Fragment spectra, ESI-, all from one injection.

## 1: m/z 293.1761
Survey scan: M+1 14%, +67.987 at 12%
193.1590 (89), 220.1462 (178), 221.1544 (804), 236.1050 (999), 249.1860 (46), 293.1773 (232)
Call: The ion is C17H25O4-. Elutes at 1157 s. CE 25.
Peaks: 293.1773 = C17H25O4- precursor; 249.1860 = C16H25O2- loss of CO2; 236.1050 = C13H16O4-•; 221.1544 = C14H21O2- loss of C3H4O2; 220.1462 = C14H20O2-•; 193.1590 = C13H21O-

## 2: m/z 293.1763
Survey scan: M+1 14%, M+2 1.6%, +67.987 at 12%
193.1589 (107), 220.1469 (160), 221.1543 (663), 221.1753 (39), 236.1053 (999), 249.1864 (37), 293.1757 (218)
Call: The ion is C17H25O4-. Elutes at 1163 s. CE 25.
Peaks: 293.1757 = C17H25O4- precursor; 236.1053 = C13H16O4-•; 221.1543 = C14H21O2- loss of C3H4O2; 220.1469 = C14H20O2-•; 193.1589 = C13H21O-

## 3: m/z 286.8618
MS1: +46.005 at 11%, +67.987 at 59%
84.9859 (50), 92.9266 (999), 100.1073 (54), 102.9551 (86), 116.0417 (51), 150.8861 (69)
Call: Not annotated. Elutes at 1165 s. CE 25.

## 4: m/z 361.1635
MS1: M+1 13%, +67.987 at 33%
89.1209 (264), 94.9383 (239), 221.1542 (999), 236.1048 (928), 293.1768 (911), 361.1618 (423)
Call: C18H26NaO6-; most likely C17H26O4 as [M-H+HCOONa]-. No structure assigned. This ion alone may not settle the call. Elutes at 1166 s. CE 25.
Peaks: 361.1618 = C18H26NaO6- precursor; 236.1048 = C13H16O4-•; 221.1542 = C14H21O2-

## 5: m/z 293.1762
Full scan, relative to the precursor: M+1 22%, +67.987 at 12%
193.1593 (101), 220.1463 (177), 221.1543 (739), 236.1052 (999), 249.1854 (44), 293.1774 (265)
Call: The ion is C17H25O4-. Elutes at 1170 s. CE 25.
Peaks: 293.1774 = C17H25O4- precursor; 249.1854 = C16H25O2- loss of CO2; 236.1052 = C13H16O4-•; 221.1543 = C14H21O2- loss of C3H4O2; 220.1463 = C14H20O2-•; 193.1593 = C13H21O-

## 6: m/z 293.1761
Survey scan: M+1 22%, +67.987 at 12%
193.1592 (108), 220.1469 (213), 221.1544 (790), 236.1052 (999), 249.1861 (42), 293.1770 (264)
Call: The ion is C17H25O4-. Elutes at 1176 s. CE 25.
Peaks: 293.1770 = C17H25O4- precursor; 249.1861 = C16H25O2- loss of CO2; 236.1052 = C13H16O4-•; 221.1544 = C14H21O2- loss of C3H4O2; 220.1469 = C14H20O2-•; 193.1592 = C13H21O-

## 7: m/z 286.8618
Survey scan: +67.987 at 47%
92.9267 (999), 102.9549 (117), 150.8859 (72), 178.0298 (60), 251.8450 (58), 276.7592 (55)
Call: Unassigned. Elutes at 1181 s. CE 25.

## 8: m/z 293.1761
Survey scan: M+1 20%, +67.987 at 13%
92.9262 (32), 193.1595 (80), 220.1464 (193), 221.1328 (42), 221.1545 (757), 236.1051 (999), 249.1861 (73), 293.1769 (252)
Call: The ion is C17H25O4-. Elutes at 1184 s. CE 25.
Peaks: 293.1769 = C17H25O4- precursor; 249.1861 = C16H25O2- loss of CO2; 236.1051 = C13H16O4-•; 221.1545 = C14H21O2- loss of C3H4O2; 221.1328 = C17H17- loss of H8O4; 220.1464 = C14H20O2-•; 193.1595 = C13H21O-

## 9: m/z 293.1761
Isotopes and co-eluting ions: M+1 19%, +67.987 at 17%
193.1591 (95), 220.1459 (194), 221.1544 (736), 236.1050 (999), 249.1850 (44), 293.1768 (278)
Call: The ion is C17H25O4-. Elutes at 1190 s. CE 25.
Peaks: 293.1768 = C17H25O4- precursor; 249.1850 = C16H25O2- loss of CO2; 236.1050 = C13H16O4-•; 221.1544 = C14H21O2- loss of C3H4O2; 220.1459 = C14H20O2-•; 193.1591 = C13H21O-

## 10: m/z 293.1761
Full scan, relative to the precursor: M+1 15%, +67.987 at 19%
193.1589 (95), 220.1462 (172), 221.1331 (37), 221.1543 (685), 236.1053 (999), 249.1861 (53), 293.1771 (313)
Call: The ion is C17H25O4-. Elutes at 1198 s. CE 25.
Peaks: 293.1771 = C17H25O4- precursor; 249.1861 = C16H25O2- loss of CO2; 236.1053 = C13H16O4-•; 221.1543 = C14H21O2- loss of C3H4O2; 220.1462 = C14H20O2-•; 193.1589 = C13H21O-

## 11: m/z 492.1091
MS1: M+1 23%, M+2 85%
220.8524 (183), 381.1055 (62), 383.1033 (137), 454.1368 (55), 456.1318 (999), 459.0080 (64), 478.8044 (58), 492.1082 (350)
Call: No annotation. Elutes at 1201 s. CE 25.

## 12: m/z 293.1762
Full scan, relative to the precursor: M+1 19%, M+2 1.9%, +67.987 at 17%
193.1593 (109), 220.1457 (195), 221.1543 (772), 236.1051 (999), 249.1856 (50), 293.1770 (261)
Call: The ion is C17H25O4-. Elutes at 1206 s. CE 25.
Peaks: 293.1770 = C17H25O4- precursor; 249.1856 = C16H25O2- loss of CO2; 236.1051 = C13H16O4-•; 221.1543 = C14H21O2- loss of C3H4O2; 193.1593 = C13H21O-

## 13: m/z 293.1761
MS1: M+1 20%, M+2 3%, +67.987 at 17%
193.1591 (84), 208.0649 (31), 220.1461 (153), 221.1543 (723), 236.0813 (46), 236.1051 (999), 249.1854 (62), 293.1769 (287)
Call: The ion is C17H25O4-. Elutes at 1212 s. CE 25.
Peaks: 293.1769 = C17H25O4- precursor; 249.1854 = C16H25O2- loss of CO2; 236.1051 = C13H16O4-•; 221.1543 = C14H21O2- loss of C3H4O2; 220.1461 = C14H20O2-•; 193.1591 = C13H21O-

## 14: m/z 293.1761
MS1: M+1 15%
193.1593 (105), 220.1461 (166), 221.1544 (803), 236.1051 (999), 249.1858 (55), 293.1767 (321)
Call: C17H25O4-; most likely C17H26O4 as [M-H]-. No structure assigned. Elutes at 1220 s. CE 25.
Ranked candidates for C17H26O4 [M-H]-: 0.37 CC(C)(C)C1=CC(O)(CCC(=O)O)C=C(C(C)(C)C)C1=O; 0.04 CCOC(=O)C1=CC(O)(C(C)(C)C)C(=O)C(C(C)(C)C)=C1; 0.04 (3,5-ditert-butyl-4-hydroxyphenyl) 3-hydroxypropanoate, CC(C)(C)c1cc(OC(=O)CCO)cc(C(C)(C)C)c1O; 0.55 something else
Peaks: 293.1767 = C17H25O4- precursor; 249.1858 = C16H25O2- loss of CO2; 236.1051 = C13H16O4-•; 221.1544 = C14H21O2- loss of C3H4O2; 220.1461 = C14H20O2-•; 193.1593 = C13H21O-

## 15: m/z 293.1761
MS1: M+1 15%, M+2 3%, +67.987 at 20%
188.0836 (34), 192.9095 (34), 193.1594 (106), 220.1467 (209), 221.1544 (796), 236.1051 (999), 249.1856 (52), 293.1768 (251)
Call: The ion is C17H25O4-. Elutes at 1227 s. CE 25.
Peaks: 293.1768 = C17H25O4- precursor; 249.1856 = C16H25O2- loss of CO2; 236.1051 = C13H16O4-•; 221.1544 = C14H21O2- loss of C3H4O2; 220.1467 = C14H20O2-•; 193.1594 = C13H21O-

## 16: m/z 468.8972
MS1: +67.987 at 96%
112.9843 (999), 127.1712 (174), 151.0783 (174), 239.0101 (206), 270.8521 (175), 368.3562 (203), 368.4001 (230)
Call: Unassigned. Elutes at 1245 s. CE 25.

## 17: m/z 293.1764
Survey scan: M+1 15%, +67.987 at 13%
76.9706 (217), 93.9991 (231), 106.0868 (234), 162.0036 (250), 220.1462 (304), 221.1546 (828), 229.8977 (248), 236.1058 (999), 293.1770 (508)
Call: C17H25O4-; most likely C17H26O4 as [M-H]-. No structure assigned. Elutes at 1257 s. CE 25.
Ranked candidates for C17H26O4 [M-H]-: 0.35 CC(C)(C)C1=CC(O)(CCC(=O)O)C=C(C(C)(C)C)C1=O; 0.04 CCOC(=O)C1=CC(O)(C(C)(C)C)C(=O)C(C(C)(C)C)=C1; 0.04 (3,5-ditert-butyl-4-hydroxyphenyl) 3-hydroxypropanoate, CC(C)(C)c1cc(OC(=O)CCO)cc(C(C)(C)C)c1O; 0.57 something else
Peaks: 293.1770 = C17H25O4- precursor; 236.1058 = C13H16O4-•; 221.1546 = C14H21O2- loss of C3H4O2; 220.1462 = C14H20O2-•

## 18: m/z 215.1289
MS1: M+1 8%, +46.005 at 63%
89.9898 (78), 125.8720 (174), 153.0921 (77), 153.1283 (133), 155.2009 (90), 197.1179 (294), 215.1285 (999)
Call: C11H19O4-; most likely C11H20O4 as [M-H]-. No structure assigned. Elutes at 1257 s. CE 25.
Ranked candidates for C11H20O4 [M-H]-: 0.30 Undecanedioic acid, O=C(O)CCCCCCCCCC(=O)O; 0.70 something else
Peaks: 215.1285 = C11H19O4- precursor; 197.1179 = C11H17O3- loss of H2O; 153.1283 = C10H17O- loss of CH2O3; 153.0921 = C9H13O2- loss of C2H6O2

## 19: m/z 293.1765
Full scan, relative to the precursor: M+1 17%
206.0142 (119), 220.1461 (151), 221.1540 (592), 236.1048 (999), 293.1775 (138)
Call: C17H25O4-; most likely C17H26O4 as [M-H]-. No structure assigned. Elutes at 1263 s. CE 25.
Ranked candidates for C17H26O4 [M-H]-: 0.37 CC(C)(C)C1=CC(O)(CCC(=O)O)C=C(C(C)(C)C)C1=O; 0.04 CCOC(=O)C1=CC(O)(C(C)(C)C)C(=O)C(C(C)(C)C)=C1; 0.04 (3,5-ditert-butyl-4-hydroxyphenyl) 3-hydroxypropanoate, CC(C)(C)c1cc(OC(=O)CCO)cc(C(C)(C)C)c1O; 0.55 something else
Peaks: 293.1775 = C17H25O4- precursor; 236.1048 = C13H16O4-•; 221.1540 = C14H21O2- loss of C3H4O2; 220.1461 = C14H20O2-•

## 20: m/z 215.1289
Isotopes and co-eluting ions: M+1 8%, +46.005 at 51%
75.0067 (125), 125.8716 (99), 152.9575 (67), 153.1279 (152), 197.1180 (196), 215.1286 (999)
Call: C11H19O4-; most likely C11H20O4 as [M-H]-. No structure assigned. Elutes at 1264 s. CE 25.
Ranked candidates for C11H20O4 [M-H]-: 0.44 Undecanedioic acid, O=C(O)CCCCCCCCCC(=O)O; 0.56 something else
Peaks: 215.1286 = C11H19O4- precursor; 197.1180 = C11H17O3- loss of H2O; 153.1279 = C10H17O- loss of CH2O3

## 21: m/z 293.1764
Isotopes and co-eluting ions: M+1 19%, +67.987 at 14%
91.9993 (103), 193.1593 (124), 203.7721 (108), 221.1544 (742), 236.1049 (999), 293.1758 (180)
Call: C17H25O4-; most likely C17H26O4 as [M-H]-. No structure assigned. Elutes at 1276 s. CE 25.
Peaks: 293.1758 = C17H25O4- precursor; 236.1049 = C13H16O4-•; 221.1544 = C14H21O2- loss of C3H4O2; 193.1593 = C13H21O-

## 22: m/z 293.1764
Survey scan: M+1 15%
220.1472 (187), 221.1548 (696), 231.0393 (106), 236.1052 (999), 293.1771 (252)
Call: C17H25O4-; most likely C17H26O4 as [M-H]-. No structure assigned. Elutes at 1283 s. CE 25.
Ranked candidates for C17H26O4 [M-H]-: 0.37 CC(C)(C)C1=CC(O)(CCC(=O)O)C=C(C(C)(C)C)C1=O; 0.04 CCOC(=O)C1=CC(O)(C(C)(C)C)C(=O)C(C(C)(C)C)=C1; 0.04 (3,5-ditert-butyl-4-hydroxyphenyl) 3-hydroxypropanoate, CC(C)(C)c1cc(OC(=O)CCO)cc(C(C)(C)C)c1O; 0.55 something else
Peaks: 293.1771 = C17H25O4- precursor; 236.1052 = C13H16O4-•; 221.1548 = C14H21O2- loss of C3H4O2; 220.1472 = C14H20O2-•

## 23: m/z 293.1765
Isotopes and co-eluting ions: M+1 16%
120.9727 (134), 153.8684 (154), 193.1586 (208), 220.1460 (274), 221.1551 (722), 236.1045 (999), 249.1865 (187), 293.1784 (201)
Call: C17H25O4-; most likely C17H26O4 as [M-H]-. No structure assigned. Elutes at 1290 s. CE 25.
Ranked candidates for C17H26O4 [M-H]-: 0.36 CC(C)(C)C1=CC(O)(CCC(=O)O)C=C(C(C)(C)C)C1=O; 0.04 CCOC(=O)C1=CC(O)(C(C)(C)C)C(=O)C(C(C)(C)C)=C1; 0.04 (3,5-ditert-butyl-4-hydroxyphenyl) 3-hydroxypropanoate, CC(C)(C)c1cc(OC(=O)CCO)cc(C(C)(C)C)c1O; 0.56 something else
Peaks: 293.1784 = C17H25O4- precursor; 249.1865 = C16H25O2- loss of CO2; 236.1045 = C13H16O4-•; 221.1551 = C14H21O2- loss of C3H4O2; 220.1460 = C14H20O2-•

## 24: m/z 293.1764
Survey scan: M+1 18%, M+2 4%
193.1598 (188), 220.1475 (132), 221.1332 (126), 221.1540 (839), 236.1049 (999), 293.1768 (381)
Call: C17H25O4-; most likely C17H26O4 as [M-H]-. No structure assigned. Elutes at 1296 s. CE 25.
Ranked candidates for C17H26O4 [M-H]-: 0.05 CC(C)(C)C1=CC(O)(CCC(=O)O)C=C(C(C)(C)C)C1=O; 0.04 CCOC(=O)C1=CC(O)(C(C)(C)C)C(=O)C(C(C)(C)C)=C1; 0.04 CCOC(=O)c1cc(O)c(C(C)(C)C)c(C(C)(C)C)c1O (in silico); 0.87 something else
Peaks: 293.1768 = C17H25O4- precursor; 236.1049 = C13H16O4-•; 221.1540 = C14H21O2- loss of C3H4O2; 221.1332 = C17H17- loss of H8O4; 220.1475 = C14H20O2-•; 193.1598 = C13H21O-

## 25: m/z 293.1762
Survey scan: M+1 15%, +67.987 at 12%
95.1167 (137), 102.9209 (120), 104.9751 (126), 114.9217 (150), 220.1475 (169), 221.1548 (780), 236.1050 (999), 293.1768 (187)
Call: C17H25O4-; most likely C17H26O4 as [M-H]-. No structure assigned. Elutes at 1304 s. CE 25.
Ranked candidates for C17H26O4 [M-H]-: 0.36 CC(C)(C)C1=CC(O)(CCC(=O)O)C=C(C(C)(C)C)C1=O; 0.04 CCOC(=O)C1=CC(O)(C(C)(C)C)C(=O)C(C(C)(C)C)=C1; 0.04 (3,5-ditert-butyl-4-hydroxyphenyl) 3-hydroxypropanoate, CC(C)(C)c1cc(OC(=O)CCO)cc(C(C)(C)C)c1O; 0.56 something else
Peaks: 293.1768 = C17H25O4- precursor; 236.1050 = C13H16O4-•; 221.1548 = C14H21O2- loss of C3H4O2; 220.1475 = C14H20O2-•

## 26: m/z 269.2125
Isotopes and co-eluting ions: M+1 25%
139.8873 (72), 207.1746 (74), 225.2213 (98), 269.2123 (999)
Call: The ion is C16H29O3-. Elutes at 1304 s. CE 25.
Ranked candidates for C16H30O3 [M-H]-: 0.22 3-oxopalmitic acid, CCCCCCCCCCCCCC(=O)CC(=O)O; 0.03 2-(2-cyclopentylethyl)-8-methoxyoctanoic acid, COCCCCCCC(CCC1CCCC1)C(=O)O; 0.75 something else
Peaks: 269.2123 = C16H29O3- precursor; 225.2213 = C15H29O- loss of CO2; 207.1746 = C14H23O- loss of C2H6O2

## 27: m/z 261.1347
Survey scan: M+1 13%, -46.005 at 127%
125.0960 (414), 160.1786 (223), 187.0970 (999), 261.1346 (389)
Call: The ion is C12H21O6-. Elutes at 1305 s. CE 25.
Peaks: 261.1346 = C12H21O6- precursor; 187.0970 = C9H15O4- loss of C3H6O2

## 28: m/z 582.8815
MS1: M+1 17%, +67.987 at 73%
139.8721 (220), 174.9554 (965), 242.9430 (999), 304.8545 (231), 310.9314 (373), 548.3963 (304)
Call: Unknown. Elutes at 1309 s. CE 25.

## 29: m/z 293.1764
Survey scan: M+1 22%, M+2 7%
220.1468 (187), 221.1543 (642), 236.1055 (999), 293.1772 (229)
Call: C17H25O4-; most likely C17H26O4 as [M-H]-. No structure assigned. Elutes at 1312 s. CE 25.
Ranked candidates for C17H26O4 [M-H]-: 0.37 CC(C)(C)C1=CC(O)(CCC(=O)O)C=C(C(C)(C)C)C1=O; 0.04 CCOC(=O)C1=CC(O)(C(C)(C)C)C(=O)C(C(C)(C)C)=C1; 0.04 (3,5-ditert-butyl-4-hydroxyphenyl) 3-hydroxypropanoate, CC(C)(C)c1cc(OC(=O)CCO)cc(C(C)(C)C)c1O; 0.55 something else
Peaks: 293.1772 = C17H25O4- precursor; 236.1055 = C13H16O4-•; 221.1543 = C14H21O2- loss of C3H4O2; 220.1468 = C14H20O2-•

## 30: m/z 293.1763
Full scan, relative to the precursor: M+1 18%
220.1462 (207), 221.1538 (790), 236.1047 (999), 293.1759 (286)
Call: C17H25O4-; most likely C17H26O4 as [M-H]-. No structure assigned. Elutes at 1318 s. CE 25.
Ranked candidates for C17H26O4 [M-H]-: 0.37 CC(C)(C)C1=CC(O)(CCC(=O)O)C=C(C(C)(C)C)C1=O; 0.04 CCOC(=O)C1=CC(O)(C(C)(C)C)C(=O)C(C(C)(C)C)=C1; 0.04 (3,5-ditert-butyl-4-hydroxyphenyl) 3-hydroxypropanoate, CC(C)(C)c1cc(OC(=O)CCO)cc(C(C)(C)C)c1O; 0.55 something else
Peaks: 293.1759 = C17H25O4- precursor; 236.1047 = C13H16O4-•; 221.1538 = C14H21O2- loss of C3H4O2; 220.1462 = C14H20O2-•

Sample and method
Organism or sample type: Homo sapiens
Instrument: Thermo Q Exactive Orbitrap
Sample: method: negative ion mode; medium: DMEM with 10% fetal bovine serum; material: renal cancer cells; strain: RCC4; extract: methanol-chloroform lipid extraction; genotype: STBD1 knockdown (shSTBD1)
Study: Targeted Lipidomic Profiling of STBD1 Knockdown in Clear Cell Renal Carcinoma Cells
